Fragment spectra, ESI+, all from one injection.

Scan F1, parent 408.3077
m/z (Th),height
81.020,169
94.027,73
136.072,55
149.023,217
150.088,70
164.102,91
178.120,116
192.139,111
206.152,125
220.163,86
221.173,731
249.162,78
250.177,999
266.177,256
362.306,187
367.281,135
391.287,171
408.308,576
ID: No confident match or formula. Retention 3.2 min.

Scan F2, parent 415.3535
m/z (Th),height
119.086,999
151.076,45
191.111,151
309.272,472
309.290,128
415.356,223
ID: Not annotated. Retention 3.2 min.

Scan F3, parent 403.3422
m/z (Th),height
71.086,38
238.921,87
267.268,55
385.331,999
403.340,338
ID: Tentative composition C23H47O5+. Estimated probability 0.72. Retention 3.4 min.
Peaks:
  267.268 C18H35O+
  385.331 C23H45O4+
  403.340 C23H47O5+ precursor
Possible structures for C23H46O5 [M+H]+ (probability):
  [2-hydroxy-3-(2-hydroxyethoxy)propyl] octadecanoate, CCCCCCCCCCCCCCCCCC(=O)OCC(O)COCCO (36%)
  other (64%)

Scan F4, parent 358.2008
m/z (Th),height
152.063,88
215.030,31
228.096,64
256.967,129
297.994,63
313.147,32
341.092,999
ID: Not annotated. Retention 3.5 min.

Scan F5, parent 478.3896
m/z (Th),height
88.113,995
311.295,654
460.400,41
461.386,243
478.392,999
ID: Tentative composition C29H52NO4+. Estimated probability 0.82. Retention 3.9 min.
Peaks:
  88.113 C5H14N+
  311.295 C20H39O2+
  461.386 C29H51NO3+•
  478.392 C29H52NO4+ precursor

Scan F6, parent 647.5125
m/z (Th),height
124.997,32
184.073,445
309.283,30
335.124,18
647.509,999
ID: Level 3: SM 30:1;O2 | C35H71N2O6P | [M+H]+. Retention 4.3 min.

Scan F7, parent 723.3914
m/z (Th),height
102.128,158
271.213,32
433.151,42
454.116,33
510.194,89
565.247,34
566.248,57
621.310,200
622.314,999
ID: Formula only (level 4): C39H47FN10O3, [M+H]+. Retention 4.7 min.
Peaks:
  102.128 C6H16N+
  510.194 C29H25FN5O3+
  622.314 C33H38N10O3+•

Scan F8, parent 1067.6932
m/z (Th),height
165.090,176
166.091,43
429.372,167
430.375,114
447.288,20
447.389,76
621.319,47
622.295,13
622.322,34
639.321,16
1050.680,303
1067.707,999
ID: No annotation. Retention 4.7 min.

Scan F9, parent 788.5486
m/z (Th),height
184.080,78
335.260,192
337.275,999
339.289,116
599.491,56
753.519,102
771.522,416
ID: Likely formula C42H75O10P ([M+NH4]+, ion C42H79NO10P+). Likely class: Glycerophospholipids. Estimated probability 0.95. Retention 4.9 min.
Peaks:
  335.260 C21H35O3+
  337.275 C21H37O3+
  339.289 C21H39O3+
  599.491 C35H67O7+
  771.522 C42H76O10P+

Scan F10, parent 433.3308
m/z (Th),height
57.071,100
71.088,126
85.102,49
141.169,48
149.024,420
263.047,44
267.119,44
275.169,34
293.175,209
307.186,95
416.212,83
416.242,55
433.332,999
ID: Composition C27H45O4+; not identified further. Estimated probability 1.00. Retention 5.0 min.
Peaks:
  85.102 C6H13+
  149.024 C8H5O3+
  293.175 C17H25O4+
  433.332 C27H45O4+ precursor

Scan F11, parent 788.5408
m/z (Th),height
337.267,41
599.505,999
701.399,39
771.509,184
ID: Fragments are those of a phosphatidylglycerol (or its isomer BMP). Mass fits PG 36:4, C42H75O10P, as [M+NH4]+. Retention 5.3 min.
Peaks:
  599.505 C39H67O4+

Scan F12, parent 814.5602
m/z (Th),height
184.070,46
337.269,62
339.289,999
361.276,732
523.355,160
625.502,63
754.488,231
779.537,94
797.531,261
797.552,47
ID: Likely formula C44H77O10P ([M+NH4]+, ion C44H81NO10P+). Likely class: Glycerophospholipids. Estimated probability 0.96. Retention 5.3 min.
Peaks:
  339.289 C21H39O3+
  361.276 C23H37O3+
  523.355 C30H52O5P+
  625.502 C37H69O7+
  797.531 C44H78O10P+

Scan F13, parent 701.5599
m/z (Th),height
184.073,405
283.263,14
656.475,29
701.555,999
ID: sphingomyelin; SM 34:2;O2; C39H77N2O6P; [M+H]+. Retention 5.4 min.
Peaks:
  184.073 C5H15NO4P+
  701.555 C39H78N2O6P+ precursor

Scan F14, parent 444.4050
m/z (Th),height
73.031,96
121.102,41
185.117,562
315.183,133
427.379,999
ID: Composition C26H54NO4+; not identified further. Likely class: Fatty Acyls. Estimated probability 0.99. Retention 5.4 min.
Peaks:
  121.102 C9H13+
  185.117 C10H17O3+
  427.379 C26H51O4+

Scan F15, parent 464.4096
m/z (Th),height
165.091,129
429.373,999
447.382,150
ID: Composition C29H54NO3+; not identified further. Likely class: Prenol lipids. Estimated probability 0.99. Retention 5.4 min.
Peaks:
  165.091 C10H13O2+
  429.373 C29H49O2+
  447.382 C29H51O3+

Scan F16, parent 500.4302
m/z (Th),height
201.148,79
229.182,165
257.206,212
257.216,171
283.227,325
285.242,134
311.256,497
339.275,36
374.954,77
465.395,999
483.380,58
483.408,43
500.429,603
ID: Tentative composition C29H58NO5+. Retention 5.5 min.
Peaks:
  201.148 C11H21O3+
  229.182 C13H25O3+
  257.216 C18H27N+•
  283.227 C17H31O3+
  285.242 C17H33O3+
  465.395 C29H53O4+
  483.408 C29H55O5+
  500.429 C29H58NO5+ precursor

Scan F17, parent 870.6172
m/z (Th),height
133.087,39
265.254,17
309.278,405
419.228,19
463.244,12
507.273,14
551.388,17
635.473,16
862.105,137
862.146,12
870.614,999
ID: No confident match or formula. Retention 6.0 min.

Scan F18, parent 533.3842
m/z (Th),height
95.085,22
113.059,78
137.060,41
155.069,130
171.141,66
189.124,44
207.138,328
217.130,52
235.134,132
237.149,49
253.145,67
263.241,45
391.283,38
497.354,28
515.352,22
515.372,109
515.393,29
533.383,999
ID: Composition C32H53O6+; not identified further. Estimated probability 0.96. Retention 6.0 min.
Peaks:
  113.059 C6H9O2+
  137.060 C8H9O2+
  207.138 C13H19O2+
  235.134 C14H19O3+
  237.149 C14H21O3+
  253.145 C14H21O4+
  515.372 C32H51O5+
  533.383 C32H53O6+ precursor

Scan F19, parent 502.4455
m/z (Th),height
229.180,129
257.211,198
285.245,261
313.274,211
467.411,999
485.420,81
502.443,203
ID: [M+NH4]+ of DG 26:0, C29H56O5 (rule-based lipid annotation). Retention 6.1 min.
Peaks:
  229.180 C13H25O3+
  257.211 C15H29O3+
  285.245 C17H33O3+
  313.274 C19H37O3+
  467.411 C29H55O4+
  485.420 C29H57O5+
  502.443 C29H60NO5+ precursor

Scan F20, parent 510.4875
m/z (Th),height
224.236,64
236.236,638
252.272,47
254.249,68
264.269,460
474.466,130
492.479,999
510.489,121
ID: Level 3: Cer 32:1;O2 | C32H63NO3 | [M+H]+. Only the total of carbons and double bonds is known. Retention 6.2 min.
Peaks:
  254.249 C16H32NO+
  264.269 C18H34N+
  474.466 C32H60NO+
  492.479 C32H62NO2+
  510.489 C32H64NO3+ precursor

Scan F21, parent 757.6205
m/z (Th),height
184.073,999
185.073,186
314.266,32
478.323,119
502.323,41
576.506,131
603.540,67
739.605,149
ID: SM 38:2;O2, C43H85N2O6P, [M+H]+; sphingomyelin by its class-specific fragments. Retention 6.2 min.
Peaks:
  184.073 C5H15NO4P+

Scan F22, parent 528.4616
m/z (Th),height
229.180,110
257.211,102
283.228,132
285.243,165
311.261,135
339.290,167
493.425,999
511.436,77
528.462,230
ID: Likely formula C31H58O5 ([M+NH4]+, ion C31H62NO5+). Likely class: Glycerolipids. Estimated probability 0.99. Retention 6.2 min.
Peaks:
  229.180 C13H25O3+
  257.211 C15H29O3+
  283.228 C17H31O3+
  285.243 C17H33O3+
  311.261 C19H35O3+
  339.290 C21H39O3+
  493.425 C31H57O4+
  511.436 C31H59O5+
  528.462 C31H62NO5+ precursor

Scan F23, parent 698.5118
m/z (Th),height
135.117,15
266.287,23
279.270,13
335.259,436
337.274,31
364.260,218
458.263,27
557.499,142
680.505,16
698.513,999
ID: Likely formula C39H72NO7P ([M+H]+, ion C39H73NO7P+). Likely class: Glycerophospholipids. Estimated probability 1.00. Retention 6.3 min.
Peaks:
  335.259 C21H35O3+
  337.274 C21H37O3+
  364.260 C18H39NO4P+
  698.513 C39H73NO7P+ precursor

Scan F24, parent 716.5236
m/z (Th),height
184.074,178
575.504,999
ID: Composition C39H75NO8P+; not identified further. Likely class: Glycerophospholipids. Estimated probability 0.95. Retention 6.3 min.
Peaks:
  184.074 C5H15NO4P+
  575.504 C37H67O4+

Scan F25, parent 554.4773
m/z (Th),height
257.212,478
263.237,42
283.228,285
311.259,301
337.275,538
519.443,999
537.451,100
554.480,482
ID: Level 3: DG 30:2 | C33H60O5 | [M+NH4]+. Retention 6.3 min.
Peaks:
  257.212 C15H29O3+
  263.237 C18H31O+
  283.228 C17H31O3+
  311.259 C19H35O3+
  337.275 C21H37O3+
  519.443 C33H59O4+
  537.451 C33H61O5+
  554.480 C33H64NO5+ precursor

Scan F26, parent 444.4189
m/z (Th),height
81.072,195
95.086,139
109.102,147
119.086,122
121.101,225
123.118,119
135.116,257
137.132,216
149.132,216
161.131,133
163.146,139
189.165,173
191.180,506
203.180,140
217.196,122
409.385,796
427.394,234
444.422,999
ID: Likely formula C30H50O ([M+NH4]+, ion C30H54NO+). Likely class: Prenol lipids. Estimated probability 0.85. Retention 6.7 min.
Peaks:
  95.086 C7H11+
  109.102 C8H13+
  119.086 C9H11+
  121.101 C9H13+
  123.118 C9H15+
  135.116 C10H15+
  137.132 C10H17+
  149.132 C11H17+
  189.165 C14H21+
  191.180 C14H23+
  203.180 C15H23+
  217.196 C16H25+
  409.385 C30H49+
  427.394 C30H51O+
  444.422 C30H54NO+ precursor

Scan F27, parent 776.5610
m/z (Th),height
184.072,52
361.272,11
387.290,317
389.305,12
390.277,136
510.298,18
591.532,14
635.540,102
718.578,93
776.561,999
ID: Composition C45H79NO7P+; not identified further. Likely class: Glycerophospholipids. Estimated probability 0.99. Retention 6.8 min.
Peaks:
  387.290 C25H39O3+
  390.277 C20H41NO4P+
  510.298 C27H45NO6P+
  635.540 C43H71O3+
  776.561 C45H79NO7P+ precursor

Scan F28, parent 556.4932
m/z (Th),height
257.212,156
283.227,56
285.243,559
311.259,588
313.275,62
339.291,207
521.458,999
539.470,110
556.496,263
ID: diacylglycerol; DG 30:1; C33H62O5; [M+NH4]+. Retention 6.8 min.
Peaks:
  257.212 C15H29O3+
  283.227 C17H31O3+
  285.243 C17H33O3+
  311.259 C19H35O3+
  313.275 C19H37O3+
  339.291 C21H39O3+
  521.458 C33H61O4+
  539.470 C33H63O5+
  556.496 C33H66NO5+ precursor

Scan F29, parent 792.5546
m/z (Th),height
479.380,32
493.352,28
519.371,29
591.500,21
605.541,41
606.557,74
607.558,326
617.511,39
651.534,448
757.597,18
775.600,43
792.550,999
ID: [M+H]+ of PE 40:6, C45H78NO8P (rule-based lipid annotation). Retention 6.8 min.
Peaks:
  591.500 C37H67O5+
  792.550 C45H79NO8P+ precursor

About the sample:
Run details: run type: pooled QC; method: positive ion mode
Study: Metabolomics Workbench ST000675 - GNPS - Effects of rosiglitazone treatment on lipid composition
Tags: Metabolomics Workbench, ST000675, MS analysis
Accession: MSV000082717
